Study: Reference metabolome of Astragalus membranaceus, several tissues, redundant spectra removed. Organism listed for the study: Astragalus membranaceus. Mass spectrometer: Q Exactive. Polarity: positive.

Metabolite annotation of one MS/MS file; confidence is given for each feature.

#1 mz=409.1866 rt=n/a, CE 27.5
70.066  0.03 | 118.065  0.05 C8H8N+ | 136.076  0.06 C8H10NO+ | 144.081  0.09 C10H10N+ | 146.060  0.42 C9H8NO+ | 159.092  0.05 C10H11N2+ | 188.071  1.00 C11H10NO2+ | 205.097  0.37 C11H13N2O2+
ID: The ion is C22H25N4O4+.
Possible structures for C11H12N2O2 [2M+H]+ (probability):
- Tryptophan, NC(Cc1c[nH]c2ccccc12)C(=O)O, p=0.30
- none of these, p=0.70

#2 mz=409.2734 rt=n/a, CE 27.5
81.071  0.40 C6H9+ | 93.070  0.53 C7H9+ | 95.050  0.48 C6H7O+ | 105.070  0.86 C8H9+ | 107.086  0.34 C8H11+ | 119.086  0.63 C9H11+ | 145.101  0.51 C11H13+ | 147.117  0.49 C11H15+ | 221.154  0.47 C14H21O2+ | 409.275  1.00 precursor
ID: The ion is C27H37O3+.

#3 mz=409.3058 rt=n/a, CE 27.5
67.055  0.11 C5H7+ | 81.071  0.15 C6H9+ | 95.086  0.17 C7H11+ | 133.101  0.12 C10H13+ | 328.264  0.20 C22H34NO+ (loss of CH7NO3) | 329.248  0.26 C22H33O2+ (loss of CH8N2O2) | 347.258  0.16 C22H35O3+ (loss of CH6N2O) | 357.242  0.11 | 392.279  0.81 C23H38NO4+ (loss of NH3) | 409.305  1.00 precursor
ID: The ion is C23H41N2O4+.

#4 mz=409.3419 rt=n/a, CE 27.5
67.055  0.21 C5H7+ | 81.071  0.34 C6H9+ | 93.070  0.23 C7H9+ | 95.086  0.40 C7H11+ | 107.086  0.21 C8H11+ | 109.101  0.19 C8H13+ | 121.101  0.24 C9H13+ | 374.305  0.39 C24H40NO2+ (loss of H2O + NH3) | 392.315  0.37 C24H42NO3+ (loss of NH3) | 409.343  1.00 precursor
ID: Best ion formula, uncertain: C24H45N2O3+.

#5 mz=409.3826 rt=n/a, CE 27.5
71.086  0.16 C5H11+ | 81.071  0.63 C6H9+ | 95.086  1.00 C7H11+ | 107.086  0.18 C8H11+ | 109.102  0.39 C8H13+ | 121.101  0.21 C9H13+ | 123.117  0.19 C9H15+ | 135.117  0.18 C10H15+ | 137.133  0.79 C10H17+ | 409.382  0.65 precursor
ID: The ion is C30H49+.

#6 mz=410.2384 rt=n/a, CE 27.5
71.086  0.18 C5H11+ | 85.102  0.45 C6H13+ | 99.081  0.30 C6H11O+ | 113.096  1.00 C7H13O+ | 135.117  0.21 C10H15+ | 149.133  0.24 C11H17+ | 167.143  0.18 C11H19O+ | 195.138  0.28 C12H19O2+ | 213.149  0.44 C12H21O3+ | 231.159  0.50 C12H23O4+
ID: The ion is C18H36NO9+.

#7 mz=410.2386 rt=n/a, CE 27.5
69.034  0.11 C4H5O+ | 85.029  0.20 C4H5O2+ | 97.029  0.13 C5H5O2+ | 101.024  0.45 C4H5O3+ | 109.029  0.11 C6H5O2+ | 119.034  1.00 C4H7O4+ | 127.039  0.27 C6H7O3+ | 145.050  0.09 C6H9O4+ | 245.065  0.09 | 263.076  0.12
ID: Likely formula C18H32O9 ([M+NH4]+, ion C18H36NO9+).

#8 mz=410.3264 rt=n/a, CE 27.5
67.055  0.08 C5H7+ | 81.071  0.10 C6H9+ | 83.086  0.07 C6H11+ | 95.086  0.08 C7H11+ | 100.113  0.26 C6H14N+ | 136.112  0.07 C9H14N+ | 282.243  0.08 C17H32NO2+ | 292.227  0.15 C18H30NO2+ | 310.237  0.60 C18H32NO3+ | 410.326  1.00 precursor
ID: The ion is C24H44NO4+.

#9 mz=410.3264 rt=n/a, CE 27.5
67.055  0.08 C5H7+ | 81.071  0.10 C6H9+ | 83.086  0.08 C6H11+ | 100.113  0.24 C6H14N+ | 121.102  0.06 C9H13+ | 140.143  0.06 C9H18N+ | 282.243  0.08 C17H32NO2+ | 292.227  0.16 C18H30NO2+ | 310.238  0.56 C18H32NO3+ | 410.327  1.00 precursor
ID: The ion is C24H44NO4+.

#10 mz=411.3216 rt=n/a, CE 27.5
81.071  0.32 C6H9+ | 95.086  0.33 C7H11+ | 121.101  0.27 C9H13+ | 133.101  0.28 C10H13+ | 313.252  0.25 | 331.263  0.70 C22H35O2+ (loss of CH8N2O2) | 348.290  0.31 C22H38NO2+ (loss of CH5NO2) | 365.316  0.94 C22H41N2O2+ (loss of CH2O2) | 393.311  1.00 C23H41N2O3+ (loss of H2O) | 411.322  0.39 precursor
ID: Likely formula C23H42N2O4 ([M+H]+, ion C23H43N2O4+).

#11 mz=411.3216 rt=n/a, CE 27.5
81.071  0.05 C6H9+ | 181.170  0.06 C11H21N2+ | 182.154  1.00 C11H20NO+ | 196.170  0.06 C12H22NO+ | 199.181  0.26 C11H23N2O+ | 210.185  0.09 C13H24NO+ | 375.300  0.04 C23H39N2O2+ (loss of 2 H2O) | 393.311  0.12 C23H41N2O3+ (loss of H2O) | 394.296  0.05 C23H40NO4+ (loss of NH3) | 411.322  0.30 precursor
ID: Likely formula C23H42N2O4 ([M+H]+, ion C23H43N2O4+).

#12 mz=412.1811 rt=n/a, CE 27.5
69.034  0.25 C4H5O+ | 81.034  0.23 C5H5O+ | 85.029  1.00 C4H5O2+ | 87.008  0.40 C3H3O3+ | 97.029  0.46 C5H5O2+ | 105.019  0.62 C3H5O4+ | 109.029  0.42 C6H5O2+ | 127.039  0.86 C6H7O3+ | 145.050  0.36 C6H9O4+ | 231.050  0.30
ID: Likely formula C16H26O11 ([M+NH4]+, ion C16H30NO11+).

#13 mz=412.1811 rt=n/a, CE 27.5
69.034  0.25 C4H5O+ | 81.034  0.23 C5H5O+ | 85.029  1.00 C4H5O2+ | 87.008  0.40 C3H3O3+ | 97.029  0.46 C5H5O2+ | 105.019  0.62 C3H5O4+ | 109.029  0.42 C6H5O2+ | 127.039  0.86 C6H7O3+ | 145.050  0.36 C6H9O4+ | 231.050  0.30
ID: Likely formula C16H26O11 ([M+NH4]+, ion C16H30NO11+).

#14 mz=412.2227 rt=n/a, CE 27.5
72.082  0.39 C4H10N+ | 120.081  1.00 C8H10N+ | 166.086  0.04 | 219.149  0.23 C13H19N2O+ | 247.144  0.27 C14H19N2O2+ | 265.156  0.02 | 412.227  0.03 precursor
ID: Likely formula C23H29N3O4 ([M+H]+, ion C23H30N3O4+).
Possible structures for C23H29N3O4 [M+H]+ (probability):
- Val-Phe-Phe, CC(C)C(N)C(=O)NC(Cc1ccccc1)C(=O)NC(Cc1ccccc1)C(=O)O, p=0.30
- Phe-Val-Phe, CC(C)C(NC(=O)C(N)Cc1ccccc1)C(=O)NC(Cc1ccccc1)C(=O)O, p=0.04
- none of these, p=0.66

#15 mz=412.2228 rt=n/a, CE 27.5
55.055  0.03 | 72.082  0.33 C4H10N+ | 120.081  1.00 C8H10N+ | 166.086  0.04 | 219.149  0.24 C13H19N2O+ | 247.144  0.30 C14H19N2O2+ | 265.155  0.02 | 412.221  0.02 precursor
ID: Likely formula C23H29N3O4 ([M+H]+, ion C23H30N3O4+).
Possible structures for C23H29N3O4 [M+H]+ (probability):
- Val-Phe-Phe, CC(C)C(N)C(=O)NC(Cc1ccccc1)C(=O)NC(Cc1ccccc1)C(=O)O, p=0.30
- Phe-Val-Phe, CC(C)C(NC(=O)C(N)Cc1ccccc1)C(=O)NC(Cc1ccccc1)C(=O)O, p=0.04
- none of these, p=0.66

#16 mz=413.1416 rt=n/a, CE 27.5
70.066  0.07 | 74.061  0.02 C3H8NO+ | 83.086  0.04 | 101.097  0.02 | 120.066  0.08 C4H10NO3+ from *NC(C(=O)O)C(C)O | 136.062  1.00 C5H6N5+ protonated adenine | 162.041  0.64 C6H4N5O+ | 281.099  0.56 C10H13N6O4+ from *n1cnc2c(NC(=O)NC(C(=O)O)C(C)O)ncnc21
ID: [M+H]+, C15H20N6O8, CC(O)C(NC(=O)Nc1ncnc2c1ncn2C1OC(CO)C(O)C1O)C(=O)O, N6-Threonylcarbamoyladenosine [level 2]

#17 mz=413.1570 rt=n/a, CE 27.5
81.071  0.01 C6H9+ | 95.086  0.01 C7H11+ | 137.060  0.03 C8H9O2+ | 145.101  0.01 C11H13+ | 159.117  0.01 C12H15+ | 175.075  0.01 C11H11O2+ | 202.060  0.13 C10H11NaO3+• | 301.071  0.03 C16H13O6+ | 395.256  0.01 | 413.157  1.00 precursor
ID: Likely formula C21H26O7 ([M+Na]+, ion C21H26NaO7+).
Possible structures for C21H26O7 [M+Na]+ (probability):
- CC=Cc1cc(O)c(OC(C)C(O)c2cc(OC)c(O)c(OC)c2)c(OC)c1, p=0.20
- COc1cc(CC(O)C(CO)Oc2ccc(C=CCO)cc2OC)ccc1O, p=0.07
- COc1cc(C(OC)C(CO)Oc2ccc(C=CCO)cc2OC)ccc1O (in silico), p=0.04
- none of these, p=0.69

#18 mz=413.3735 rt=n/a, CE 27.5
121.101  0.10 C9H13+ | 138.128  0.07 C9H16N+ | 184.133  0.11 C10H18NO2+ | 210.149  0.14 C12H20NO2+ | 212.237  0.78 C14H30N+ | 230.248  1.00 C14H32NO+ | 240.232  0.15 C15H30NO+ | 395.363  0.94 C24H47N2O2+ (loss of H2O) | 396.348  0.24 C24H46NO3+ (loss of NH3) | 413.375  0.88 precursor
ID: Likely formula C24H48N2O3 ([M+H]+, ion C24H49N2O3+).
Possible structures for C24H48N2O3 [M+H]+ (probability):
- CCCCCCCCCCCCN(CCO)C(=O)CCCCCCCCC(N)=O (in silico), p=0.10
- none of these, p=0.90

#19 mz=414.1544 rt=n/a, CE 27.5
112.076  0.09 C6H10NO+ | 190.086  0.23 C11H12NO2+ | 258.170  0.09 | 324.087  0.11 C18H14NO5+ (loss of C4H10O2) | 338.101  0.13 | 352.082  0.46 C19H14NO6+ (loss of C3H10O) | 354.133  0.13 C20H20NO5+ (loss of C2H4O2) | 367.106  0.09 | 382.128  0.99 C21H20NO6+ (loss of CH4O) | 414.155  1.00 precursor
ID: The ion is C22H24NO7+.

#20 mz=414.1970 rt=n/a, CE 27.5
85.029  0.59 C4H5O2+ | 97.029  0.16 C5H5O2+ | 99.045  0.18 C5H7O2+ | 103.039  0.99 C4H7O3+ | 109.029  0.14 C6H5O2+ | 127.039  1.00 C6H7O3+ | 145.050  0.41 C6H9O4+ | 163.060  0.45 C6H11O5+ | 289.092  0.09 | 307.102  0.31
ID: Likely formula C16H28O11 ([M+NH4]+, ion C16H32NO11+).
